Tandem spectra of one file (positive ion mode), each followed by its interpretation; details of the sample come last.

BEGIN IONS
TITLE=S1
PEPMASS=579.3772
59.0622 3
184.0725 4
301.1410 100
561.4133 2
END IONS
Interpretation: Not annotated. It comes off at 217 s.

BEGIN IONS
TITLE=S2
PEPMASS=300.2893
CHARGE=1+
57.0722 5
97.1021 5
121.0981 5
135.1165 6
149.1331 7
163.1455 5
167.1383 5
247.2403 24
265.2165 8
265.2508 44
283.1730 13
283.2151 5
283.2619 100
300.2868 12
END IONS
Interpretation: The ion is C18H38NO2+. It comes off at 186 s.
Annotated peaks: 300.2868 precursor; 283.2619 C18H35O2+ loss of NH3; 265.2508 C18H33O+ loss of H2O + NH3; 247.2403 C18H31+ loss of 2 H2O + NH3; 149.1331 C11H17+; 135.1165 C10H15+

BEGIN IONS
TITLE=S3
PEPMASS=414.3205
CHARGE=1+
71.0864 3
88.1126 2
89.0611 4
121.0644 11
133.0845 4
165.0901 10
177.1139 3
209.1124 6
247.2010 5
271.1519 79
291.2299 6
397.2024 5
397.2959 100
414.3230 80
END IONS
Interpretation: C23H44NO5+; most likely C23H40O5 as [M+NH4]+. No structure assigned. It comes off at 93 s.
Candidates for C23H40O5 [M+NH4]+, with the chance of each: CCCCCCC(C)(C)c1ccc(OCCOCCOCCOCCO)cc1 0.30; something else 0.70
Annotated peaks: 414.3230 precursor; 397.2959 C23H41O5+ loss of NH3; 271.1519 C14H23O5+; 165.0901 C10H13O2+; 121.0644 C8H9O+

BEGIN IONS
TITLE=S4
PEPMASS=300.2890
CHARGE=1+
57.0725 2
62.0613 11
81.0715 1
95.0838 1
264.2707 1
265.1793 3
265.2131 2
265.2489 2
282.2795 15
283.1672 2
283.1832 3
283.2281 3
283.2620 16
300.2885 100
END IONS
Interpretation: [M+H]+ of NAE 16:0, C18H37NO2 (rule-based lipid annotation). It comes off at 140 s.
Annotated peaks: 300.2885 precursor; 283.2620 C18H35O2+ loss of NH3; 282.2795 C18H36NO+ loss of H2O

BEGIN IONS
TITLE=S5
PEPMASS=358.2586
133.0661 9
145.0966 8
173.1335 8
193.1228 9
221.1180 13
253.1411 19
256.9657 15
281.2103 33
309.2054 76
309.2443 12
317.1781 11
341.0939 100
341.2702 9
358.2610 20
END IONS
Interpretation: Unknown. It comes off at 85 s.

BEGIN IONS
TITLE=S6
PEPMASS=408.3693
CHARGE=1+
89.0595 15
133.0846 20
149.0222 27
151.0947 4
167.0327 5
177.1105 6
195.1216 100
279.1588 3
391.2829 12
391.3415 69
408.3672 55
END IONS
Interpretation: C22H50NO5+; most likely C22H46O5 as [M+NH4]+. No structure assigned. Likely class: Organooxygen compounds. It comes off at 155 s.
Candidates for C22H46O5 [M+NH4]+, with the chance of each: 2-[2-[2-(2-tetradecoxyethoxy)ethoxy]ethoxy]ethanol, CCCCCCCCCCCCCCOCCOCCOCCOCCO 0.50; something else 0.50
Annotated peaks: 408.3672 precursor; 391.3415 C22H47O5+ loss of NH3; 195.1216 C8H19O5+

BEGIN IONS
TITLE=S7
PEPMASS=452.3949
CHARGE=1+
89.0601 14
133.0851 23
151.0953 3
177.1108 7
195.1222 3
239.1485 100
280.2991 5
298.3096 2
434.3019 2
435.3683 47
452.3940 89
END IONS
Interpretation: C24H54NO6+; most likely C24H50O6 as [M+NH4]+. No structure assigned. Likely class: Organooxygen compounds. It comes off at 151 s.
Candidates for C24H50O6 [M+NH4]+, with the chance of each: CCCCCCCCCCCCCCOCCOCCOCCOCCOCCO 0.43; CCCCCCCCCCCCC(C)OCCOCCOCCOCCOCCO (in silico) 0.05; something else 0.52
Annotated peaks: 452.3940 precursor; 435.3683 C24H51O6+ loss of NH3; 239.1485 C10H23O6+

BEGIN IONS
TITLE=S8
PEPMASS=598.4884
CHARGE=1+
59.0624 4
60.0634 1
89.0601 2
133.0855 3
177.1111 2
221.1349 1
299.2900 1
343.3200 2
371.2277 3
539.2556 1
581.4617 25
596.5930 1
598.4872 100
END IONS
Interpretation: C31H68NO9+; most likely C31H64O9 as [M+NH4]+. No structure assigned. Likely class: Organooxygen compounds. It comes off at 175 s.
Candidates for C31H64O9 [M+NH4]+, with the chance of each: CCCCCCCCCCCCCCCOCCOCCOCCOCCOCCOCCOCCOCCO 0.49; CC(C)CCCC(C)CCCC(C)CCOCCOCCOCCOCCOCCOCCOCCOCCO 0.05; something else 0.46
Annotated peaks: 598.4872 precursor; 581.4617 C31H65O9+ loss of NH3; 371.2277 C16H35O9+

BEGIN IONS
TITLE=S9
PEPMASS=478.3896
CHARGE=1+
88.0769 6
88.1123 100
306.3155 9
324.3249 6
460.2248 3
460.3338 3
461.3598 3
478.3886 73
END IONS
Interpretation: The ion is C29H52NO4+. It comes off at 158 s.
Annotated peaks: 478.3886 precursor; 324.3249 C21H42NO+; 306.3155 C21H40N+; 88.1123 C5H14N+

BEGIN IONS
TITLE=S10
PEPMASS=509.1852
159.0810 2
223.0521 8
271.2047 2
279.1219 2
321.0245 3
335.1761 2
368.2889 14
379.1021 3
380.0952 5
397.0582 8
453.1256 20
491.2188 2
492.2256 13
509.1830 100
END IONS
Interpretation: No annotation. It comes off at 126 s.

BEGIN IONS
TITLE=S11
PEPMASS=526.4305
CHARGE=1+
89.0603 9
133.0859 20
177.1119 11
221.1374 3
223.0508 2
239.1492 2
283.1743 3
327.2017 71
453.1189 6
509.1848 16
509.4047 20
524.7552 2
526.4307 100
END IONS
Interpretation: C27H60NO8+; most likely C27H56O8 as [M+NH4]+. No structure assigned. It comes off at 124 s.
Annotated peaks: 526.4307 precursor; 509.4047 C27H57O8+ loss of NH3; 327.2017 C14H31O8+; 283.1743 C12H27O7+

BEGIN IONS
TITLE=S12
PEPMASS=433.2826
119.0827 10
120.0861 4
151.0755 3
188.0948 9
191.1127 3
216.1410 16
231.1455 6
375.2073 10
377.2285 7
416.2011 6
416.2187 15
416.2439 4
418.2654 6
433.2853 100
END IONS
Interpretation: No confident match or formula. It comes off at 204 s.

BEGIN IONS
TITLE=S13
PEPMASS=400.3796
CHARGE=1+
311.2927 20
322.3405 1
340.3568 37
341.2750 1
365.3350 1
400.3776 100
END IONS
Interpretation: The ion is C24H50NO3+. It comes off at 194 s.
Annotated peaks: 400.3776 precursor; 340.3568 C22H46NO+ loss of C2H4O2; 311.2927 C20H39O2+ loss of C4H11NO

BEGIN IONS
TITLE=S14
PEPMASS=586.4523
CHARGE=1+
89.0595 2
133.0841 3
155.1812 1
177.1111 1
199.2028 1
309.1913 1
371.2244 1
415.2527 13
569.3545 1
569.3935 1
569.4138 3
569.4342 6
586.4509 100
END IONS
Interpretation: C29H64NO10+; most likely C29H60O10 as [M+NH4]+. No structure assigned. It comes off at 81 s.
Candidates for C29H60O10 [M+NH4]+, with the chance of each: CCCCCCCCCCCOCCOCCOCCOCCOCCOCCOCCOCCOCCO 0.24; CCCCCCCCCC(C)OCCOCCOCCOCCOCCOCCOCCOCCOCCO (in silico) 0.05; something else 0.71
Annotated peaks: 586.4509 precursor; 415.2527 C18H39O10+; 371.2244 C16H35O9+; 309.1913 C14H29O7+; 177.1111 C8H17O4+; 89.0595 C4H9O2+

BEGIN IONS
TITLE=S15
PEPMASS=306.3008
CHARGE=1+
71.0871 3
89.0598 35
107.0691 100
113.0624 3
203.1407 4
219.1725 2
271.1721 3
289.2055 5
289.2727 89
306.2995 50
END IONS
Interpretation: C17H40NO3+; most likely C17H36O3 as [M+NH4]+. No structure assigned. Likely class: Organooxygen compounds. It comes off at 140 s.
Candidates for C17H36O3 [M+NH4]+, with the chance of each: 2-(2-tridecoxyethoxy)ethanol, CCCCCCCCCCCCCOCCOCCO 0.44; 2-[2-(11-methyldodecoxy)ethoxy]ethanol, CC(C)CCCCCCCCCCOCCOCCO 0.03; something else 0.53
Annotated peaks: 306.2995 precursor; 289.2727 C17H37O3+ loss of NH3; 107.0691 C4H11O3+

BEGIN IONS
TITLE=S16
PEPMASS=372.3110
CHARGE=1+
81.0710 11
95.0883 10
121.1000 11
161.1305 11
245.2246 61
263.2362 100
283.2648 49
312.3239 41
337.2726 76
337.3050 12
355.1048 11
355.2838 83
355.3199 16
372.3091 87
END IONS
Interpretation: The ion is C21H42NO4+. It comes off at 135 s.
Annotated peaks: 372.3091 precursor; 355.2838 C21H39O4+ loss of NH3; 337.2726 C21H37O3+ loss of H2O + NH3; 263.2362 C18H31O+; 245.2246 C18H29+; 121.1000 C9H13+

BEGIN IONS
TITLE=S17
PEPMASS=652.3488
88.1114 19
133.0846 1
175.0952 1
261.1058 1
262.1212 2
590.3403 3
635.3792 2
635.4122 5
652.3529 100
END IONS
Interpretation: Unknown. It comes off at 207 s.

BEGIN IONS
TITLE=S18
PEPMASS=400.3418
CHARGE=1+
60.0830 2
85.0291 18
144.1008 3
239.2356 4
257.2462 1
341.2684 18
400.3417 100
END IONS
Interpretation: The ion is C23H46NO4+. Likely class: Fatty Acyls. It comes off at 100 s.
Annotated peaks: 400.3417 precursor; 341.2684 C20H37O4+ loss of C3H9N; 257.2462 C16H33O2+; 239.2356 C16H31O+; 144.1008 C7H14NO2+; 85.0291 C4H5O2+

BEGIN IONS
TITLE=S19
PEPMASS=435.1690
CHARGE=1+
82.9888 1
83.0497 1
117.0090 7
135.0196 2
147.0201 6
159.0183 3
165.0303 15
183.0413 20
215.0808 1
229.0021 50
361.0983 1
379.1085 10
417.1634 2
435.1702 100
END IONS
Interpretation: C19H33O7P2+; most likely C19H32O7P2 as [M+H]+. No structure assigned. It comes off at 112 s.
Candidates for C19H32O7P2 [M+H]+, with the chance of each: CC(C)(C)c1ccc(OP2OCC(CO)(COP(O)O)CO2)c(C(C)(C)C)c1 (in silico) 0.20; something else 0.80
Annotated peaks: 435.1702 precursor; 379.1085 C15H25O7P2+ loss of C4H8; 229.0021 C5H11O6P2+; 165.0303 C5H10O4P+; 147.0201 C5H8O3P+

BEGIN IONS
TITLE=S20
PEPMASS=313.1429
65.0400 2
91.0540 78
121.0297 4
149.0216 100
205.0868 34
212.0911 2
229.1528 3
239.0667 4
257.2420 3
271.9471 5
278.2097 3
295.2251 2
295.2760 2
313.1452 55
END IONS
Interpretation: Not annotated. It comes off at 191 s.

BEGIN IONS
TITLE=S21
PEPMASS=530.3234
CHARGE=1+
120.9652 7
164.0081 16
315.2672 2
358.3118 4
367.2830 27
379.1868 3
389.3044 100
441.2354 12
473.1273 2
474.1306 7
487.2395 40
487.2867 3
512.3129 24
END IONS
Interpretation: Lipid: LPE 22:4 (C27H48NO7P, [M+H]+). It comes off at 113 s.
Annotated peaks: 512.3129 C27H47NO6P+ loss of H2O; 389.3044 C25H41O3+; 367.2830 C22H39O4+; 358.3118 C24H40NO+

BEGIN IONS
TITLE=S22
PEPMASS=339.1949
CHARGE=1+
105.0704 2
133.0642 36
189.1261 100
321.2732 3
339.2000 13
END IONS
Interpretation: The ion is C22H27O3+. It comes off at 93 s.
Annotated peaks: 189.1261 C13H17O+; 133.0642 C9H9O+

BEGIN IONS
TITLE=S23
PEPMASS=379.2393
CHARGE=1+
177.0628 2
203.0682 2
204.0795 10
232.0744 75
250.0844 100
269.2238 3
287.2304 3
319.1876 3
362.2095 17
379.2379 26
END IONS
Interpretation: Octocrylene, CCCCC(CC)COC(=O)C(C#N)=C(c1ccccc1)c1ccccc1; C24H27NO2, [M+NH4]+. No standard was run. Likely class: Benzene and substituted derivatives. It comes off at 125 s.
Candidates for C24H27NO2 [M+NH4]+, with the chance of each: Octocrylene, CCCCC(CC)COC(=O)C(C#N)=C(c1ccccc1)c1ccccc1 0.93; something else 0.07
Annotated peaks: 379.2379 precursor; 362.2095 C24H28NO2+ loss of NH3; 250.0844 C16H12NO2+ (piece *OC(=O)C(C#N)=C(c1ccccc1)c1ccccc1); 204.0795 C15H10N+ (piece *C(C#N)=C(c1ccccc1)c1ccccc1)

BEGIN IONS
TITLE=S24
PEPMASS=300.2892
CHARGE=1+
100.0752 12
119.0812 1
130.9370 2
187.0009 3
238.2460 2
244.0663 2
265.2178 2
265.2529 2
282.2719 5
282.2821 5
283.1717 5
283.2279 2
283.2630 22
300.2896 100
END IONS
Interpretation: The ion is C18H38NO2+. It comes off at 102 s.
Annotated peaks: 300.2896 precursor; 283.2630 C18H35O2+ loss of NH3; 265.2529 C18H33O+ loss of H2O + NH3; 100.0752 C5H10NO+

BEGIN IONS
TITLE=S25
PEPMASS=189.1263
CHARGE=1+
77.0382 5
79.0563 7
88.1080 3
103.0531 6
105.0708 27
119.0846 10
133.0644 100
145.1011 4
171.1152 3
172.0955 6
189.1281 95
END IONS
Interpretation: The ion is C13H17O+. It comes off at 92 s.
Candidates for C13H16O [M+H]+, with the chance of each: 1-(4-ethylphenyl)-3-methylbut-2-en-1-one, CCc1ccc(C(=O)C=C(C)C)cc1 0.12; something else 0.88
Annotated peaks: 189.1281 precursor; 145.1011 C11H13+ loss of C2H4O; 133.0644 C9H9O+ loss of C4H8; 119.0846 C9H11+ loss of C4H6O; 103.0531 C8H7+ loss of C5H10O; 77.0382 C6H5+

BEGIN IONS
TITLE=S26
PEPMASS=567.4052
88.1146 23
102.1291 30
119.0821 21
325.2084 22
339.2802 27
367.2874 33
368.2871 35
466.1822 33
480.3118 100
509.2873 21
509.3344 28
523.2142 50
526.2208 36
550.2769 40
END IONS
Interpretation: Unknown. It comes off at 116 s.

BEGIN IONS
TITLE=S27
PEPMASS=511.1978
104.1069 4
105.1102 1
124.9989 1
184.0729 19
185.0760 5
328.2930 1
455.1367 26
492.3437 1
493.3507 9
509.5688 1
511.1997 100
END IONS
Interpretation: Unassigned. It comes off at 130 s.

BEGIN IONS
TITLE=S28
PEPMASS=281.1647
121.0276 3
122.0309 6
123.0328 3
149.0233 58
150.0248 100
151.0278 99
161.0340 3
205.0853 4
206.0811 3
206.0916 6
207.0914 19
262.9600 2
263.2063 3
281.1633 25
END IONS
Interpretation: No confident match or formula. It comes off at 92 s.

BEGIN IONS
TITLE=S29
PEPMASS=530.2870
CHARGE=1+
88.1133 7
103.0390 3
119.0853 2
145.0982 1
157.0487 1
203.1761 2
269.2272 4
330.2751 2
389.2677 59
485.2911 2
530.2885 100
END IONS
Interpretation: The ion is C26H45NO8P+. Likely class: Glycerophospholipids. It comes off at 83 s.
Annotated peaks: 530.2885 precursor; 389.2677 C24H37O4+; 269.2272 C20H29+; 119.0853 C9H11+; 103.0390 C4H7O3+

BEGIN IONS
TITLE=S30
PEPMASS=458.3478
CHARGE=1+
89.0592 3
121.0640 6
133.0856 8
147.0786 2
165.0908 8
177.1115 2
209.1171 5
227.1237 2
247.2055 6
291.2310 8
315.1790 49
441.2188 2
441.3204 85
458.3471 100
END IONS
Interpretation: C25H48NO6+; most likely C25H44O6 as [M+NH4]+. No structure assigned. Likely class: Benzene and substituted derivatives. It comes off at 88 s.
Candidates for C25H44O6 [M+NH4]+, with the chance of each: CCCCCCC(C)(C)c1ccc(OCCOCCOCCOCCOCCO)cc1 0.50; CCCCCCCCCc1ccc(OCCOCCOCCOCCOCCO)cc1 0.06; CCC(C)CCC(CC)c1ccc(OCCOCCOCCOCCOCCO)cc1 0.04; CCCCCC(C)(CC)c1ccc(OCCOCCOCCOCCOCCO)cc1 0.04; something else 0.36
Annotated peaks: 458.3471 precursor; 441.3204 C25H45O6+ loss of NH3; 315.1790 C16H27O6+; 247.2055 C17H27O+; 209.1171 C12H17O3+; 165.0908 C10H13O2+; 121.0640 C8H9O+

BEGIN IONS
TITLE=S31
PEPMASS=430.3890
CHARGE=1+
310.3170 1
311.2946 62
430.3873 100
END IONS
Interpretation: The ion is C25H52NO4+. It comes off at 179 s.
Annotated peaks: 430.3873 precursor; 311.2946 C20H39O2+

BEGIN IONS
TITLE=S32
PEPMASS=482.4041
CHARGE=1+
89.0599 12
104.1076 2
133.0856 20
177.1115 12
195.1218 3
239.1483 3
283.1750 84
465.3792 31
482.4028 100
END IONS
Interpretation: C25H56NO7+; most likely C25H52O7 as [M+NH4]+. No structure assigned. Likely class: Organooxygen compounds. It comes off at 120 s.
Candidates for C25H52O7 [M+NH4]+, with the chance of each: CCCCCCCCCCCCCOCCOCCOCCOCCOCCOCCO 0.22; CCCCCCCCCCCC(C)OCCOCCOCCOCCOCCOCCO (in silico) 0.10; something else 0.68
Annotated peaks: 482.4028 precursor; 465.3792 C25H53O7+ loss of NH3; 283.1750 C12H27O7+

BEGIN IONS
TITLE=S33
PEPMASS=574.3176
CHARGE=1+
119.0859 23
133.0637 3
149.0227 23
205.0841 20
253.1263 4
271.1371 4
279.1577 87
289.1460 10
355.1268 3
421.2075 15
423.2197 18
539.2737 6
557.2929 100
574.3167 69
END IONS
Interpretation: C26H49NNaO11+ fits the precursor and fragments; [M+Na]+ of C26H49NO11. Structure not assigned. It comes off at 104 s.
Annotated peaks: 574.3167 precursor; 557.2929 C26H46NaO11+ loss of NH3; 421.2075 C19H33O10+; 289.1460 C20H19NO+•; 271.1371 C10H23O8+; 149.0227 C8H5O3+; 119.0859 C9H11+

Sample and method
Species: Mus musculus
Study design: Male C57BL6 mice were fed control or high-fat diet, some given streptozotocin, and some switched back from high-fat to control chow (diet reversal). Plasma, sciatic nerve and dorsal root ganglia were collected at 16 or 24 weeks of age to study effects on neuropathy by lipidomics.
Run details: treatment: high-fat diet plus streptozotocin; material: sciatic nerve; strain: C57BL/6; time: 24 weeks of age
Project: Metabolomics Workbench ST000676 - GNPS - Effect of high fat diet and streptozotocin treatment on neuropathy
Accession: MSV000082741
